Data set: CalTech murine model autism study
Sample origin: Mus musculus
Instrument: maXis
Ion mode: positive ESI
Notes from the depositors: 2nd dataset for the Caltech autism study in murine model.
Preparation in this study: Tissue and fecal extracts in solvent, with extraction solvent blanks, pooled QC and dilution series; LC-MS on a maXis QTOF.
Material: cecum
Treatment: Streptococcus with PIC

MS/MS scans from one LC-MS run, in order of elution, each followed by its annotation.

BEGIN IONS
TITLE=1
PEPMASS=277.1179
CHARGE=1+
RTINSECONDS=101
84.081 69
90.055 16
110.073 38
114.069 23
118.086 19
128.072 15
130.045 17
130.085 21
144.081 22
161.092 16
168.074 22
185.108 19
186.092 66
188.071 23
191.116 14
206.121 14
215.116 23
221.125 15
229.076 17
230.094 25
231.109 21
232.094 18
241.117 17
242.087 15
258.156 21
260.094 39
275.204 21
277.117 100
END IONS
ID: Ion formula C14H17N2O4+; adduct and structure open. Estimated probability 0.90.

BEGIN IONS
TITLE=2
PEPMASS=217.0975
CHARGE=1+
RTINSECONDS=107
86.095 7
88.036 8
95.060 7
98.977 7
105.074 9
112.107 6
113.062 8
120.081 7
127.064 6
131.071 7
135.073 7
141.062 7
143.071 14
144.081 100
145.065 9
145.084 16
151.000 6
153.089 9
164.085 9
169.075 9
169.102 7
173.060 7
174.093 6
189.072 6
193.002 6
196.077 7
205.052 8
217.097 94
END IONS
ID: Assigned ions: 145.065 C10H9O+, 144.081 C10H10N+. Likely formula C12H12N2O2 ([M+H]+, ion C12H13N2O2+). Estimated probability 0.95.

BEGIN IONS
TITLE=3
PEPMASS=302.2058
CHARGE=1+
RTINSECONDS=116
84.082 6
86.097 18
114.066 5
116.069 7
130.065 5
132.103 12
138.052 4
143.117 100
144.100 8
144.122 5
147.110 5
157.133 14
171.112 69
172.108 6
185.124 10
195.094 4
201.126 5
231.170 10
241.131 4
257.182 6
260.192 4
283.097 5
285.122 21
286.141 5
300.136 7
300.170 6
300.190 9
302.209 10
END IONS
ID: Likely formula C14H27N3O4 ([M+H]+, ion C14H28N3O4+). Estimated probability 0.92.

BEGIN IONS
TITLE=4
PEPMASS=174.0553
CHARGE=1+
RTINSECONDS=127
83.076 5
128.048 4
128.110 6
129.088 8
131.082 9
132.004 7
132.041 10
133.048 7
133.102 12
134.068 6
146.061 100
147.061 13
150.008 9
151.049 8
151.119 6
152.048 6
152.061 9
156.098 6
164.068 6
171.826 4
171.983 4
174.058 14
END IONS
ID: Likely formula C10H7NO2 ([M+H]+, ion C10H8NO2+). Estimated probability 0.96.
Structure candidates for C10H9NO3 [M+H-H2O]+, most likely first: (2-oxo-2,3-dihydro-1H-indol-3-yl)acetic acid, O=C(O)CC1C(O)=Nc2ccccc21, p=0.14; none of these, p=0.86

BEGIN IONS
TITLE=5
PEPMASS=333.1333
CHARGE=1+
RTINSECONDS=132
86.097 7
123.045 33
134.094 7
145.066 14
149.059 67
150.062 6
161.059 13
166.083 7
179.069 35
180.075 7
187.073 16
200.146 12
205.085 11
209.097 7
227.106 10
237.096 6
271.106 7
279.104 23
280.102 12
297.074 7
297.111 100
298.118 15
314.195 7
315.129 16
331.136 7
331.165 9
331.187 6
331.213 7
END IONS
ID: Assigned ions: 297.111 C18H17O4+, 179.069 C10H11O3+, 161.059 C10H9O2+, 149.059 C9H9O2+, 145.066 C10H9O+, 123.045 C7H7O2+. Ion formula C18H21O6+; adduct and structure open. Estimated probability 1.00.

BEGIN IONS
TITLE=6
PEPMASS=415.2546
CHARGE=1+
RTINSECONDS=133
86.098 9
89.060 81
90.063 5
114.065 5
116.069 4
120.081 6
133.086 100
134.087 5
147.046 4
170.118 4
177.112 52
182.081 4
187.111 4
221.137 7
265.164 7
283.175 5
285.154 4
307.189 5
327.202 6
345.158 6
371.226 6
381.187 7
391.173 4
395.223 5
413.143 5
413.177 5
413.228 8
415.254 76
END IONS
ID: C18H38O10, [M+H]+: Nonaethylene glycol or an isomer (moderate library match). OCCOCCOCCOCCOCCOCCOCCOCCOCCO

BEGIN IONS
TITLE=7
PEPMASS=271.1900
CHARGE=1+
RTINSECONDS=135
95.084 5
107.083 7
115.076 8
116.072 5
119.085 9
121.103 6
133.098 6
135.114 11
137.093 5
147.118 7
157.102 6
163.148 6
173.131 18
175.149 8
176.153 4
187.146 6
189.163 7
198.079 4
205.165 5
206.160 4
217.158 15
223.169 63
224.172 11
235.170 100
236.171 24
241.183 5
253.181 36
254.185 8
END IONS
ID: Peaks explained: 253.181 C15H25O3+, 235.170 C15H23O2+, 223.169 C14H23O2+. Likely formula C15H26O4 ([M+H]+, ion C15H27O4+). Estimated probability 0.81.

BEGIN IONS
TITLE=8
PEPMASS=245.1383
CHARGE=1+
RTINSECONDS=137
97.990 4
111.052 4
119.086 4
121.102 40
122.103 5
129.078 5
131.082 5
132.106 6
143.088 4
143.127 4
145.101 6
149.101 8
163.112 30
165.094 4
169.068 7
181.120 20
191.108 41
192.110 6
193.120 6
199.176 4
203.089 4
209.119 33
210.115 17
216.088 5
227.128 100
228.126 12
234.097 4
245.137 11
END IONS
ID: Ion formula C12H21O5+; adduct and structure open. Another ion of the same compound would help confirm this. Estimated probability 0.95.

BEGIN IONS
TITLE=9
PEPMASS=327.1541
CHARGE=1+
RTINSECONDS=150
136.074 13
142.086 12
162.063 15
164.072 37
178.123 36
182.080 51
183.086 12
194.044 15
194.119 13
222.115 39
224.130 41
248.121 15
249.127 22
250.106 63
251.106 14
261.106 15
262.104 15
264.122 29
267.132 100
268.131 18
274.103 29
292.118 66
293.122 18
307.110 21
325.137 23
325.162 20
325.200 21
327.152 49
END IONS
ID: Ion formula C15H23N2O6+; adduct and structure open. Estimated probability 0.99.

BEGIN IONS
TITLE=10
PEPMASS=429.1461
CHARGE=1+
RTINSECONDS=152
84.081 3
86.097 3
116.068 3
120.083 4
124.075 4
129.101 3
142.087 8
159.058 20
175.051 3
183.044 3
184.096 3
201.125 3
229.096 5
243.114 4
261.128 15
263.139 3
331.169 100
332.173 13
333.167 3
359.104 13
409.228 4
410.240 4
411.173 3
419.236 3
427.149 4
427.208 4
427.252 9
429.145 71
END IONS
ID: Likely formula C15H29N2O8PS ([M+H]+, ion C15H30N2O8PS+). Estimated probability 0.93.
Structure candidates for C15H29N2O8PS [M+H]+, most likely first: butanoyl-4'-phosphopantetheine, CCCC(=O)SCCNC(=O)CCNC(=O)C(O)C(C)(C)COP(=O)(O)O, p=0.10; none of these, p=0.90

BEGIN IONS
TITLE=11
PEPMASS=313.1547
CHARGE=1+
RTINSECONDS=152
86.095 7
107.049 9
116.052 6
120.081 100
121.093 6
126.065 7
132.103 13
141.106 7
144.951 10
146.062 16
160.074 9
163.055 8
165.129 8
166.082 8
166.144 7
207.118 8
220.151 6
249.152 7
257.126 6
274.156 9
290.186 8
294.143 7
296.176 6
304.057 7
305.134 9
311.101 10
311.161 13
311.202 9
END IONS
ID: Likely formula C18H20N2O3 ([M+H]+, ion C18H21N2O3+). Class: Carboxylic acids and derivatives. Estimated probability 0.97.
Structure candidates for C18H20N2O3 [M+H]+, most likely first: Phe-Phe, NC(Cc1ccccc1)C(=O)NC(Cc1ccccc1)C(=O)O, p=0.34; none of these, p=0.66

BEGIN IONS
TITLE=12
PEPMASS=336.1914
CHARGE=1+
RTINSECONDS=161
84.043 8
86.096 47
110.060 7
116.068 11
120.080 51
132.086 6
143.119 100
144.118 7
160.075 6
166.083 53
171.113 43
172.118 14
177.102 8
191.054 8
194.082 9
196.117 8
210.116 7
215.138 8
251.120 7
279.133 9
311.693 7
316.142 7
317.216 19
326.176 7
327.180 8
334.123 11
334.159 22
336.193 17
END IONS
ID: Likely formula C17H25N3O4 ([M+H]+, ion C17H26N3O4+). Estimated probability 0.91.
Structure candidates for C17H25N3O4 [M+H]+, most likely first: Gly-Leu-Phe, CC(C)CC(NC(=O)CN)C(=O)NC(Cc1ccccc1)C(=O)O, p=0.30; Leu-Gly-Phe, CC(C)CC(N)C(=O)NCC(=O)NC(Cc1ccccc1)C(=O)O, p=0.09; Gly-Ile-Phe, CCC(C)C(NC(=O)CN)C(=O)NC(Cc1ccccc1)C(=O)O, p=0.08; Val-Ala-Phe, CC(NC(=O)C(N)C(C)C)C(=O)NC(Cc1ccccc1)C(=O)O, p=0.05; Ile-Gly-Phe, CCC(C)C(N)C(=O)NCC(=O)NC(Cc1ccccc1)C(=O)O, p=0.03; none of these, p=0.45
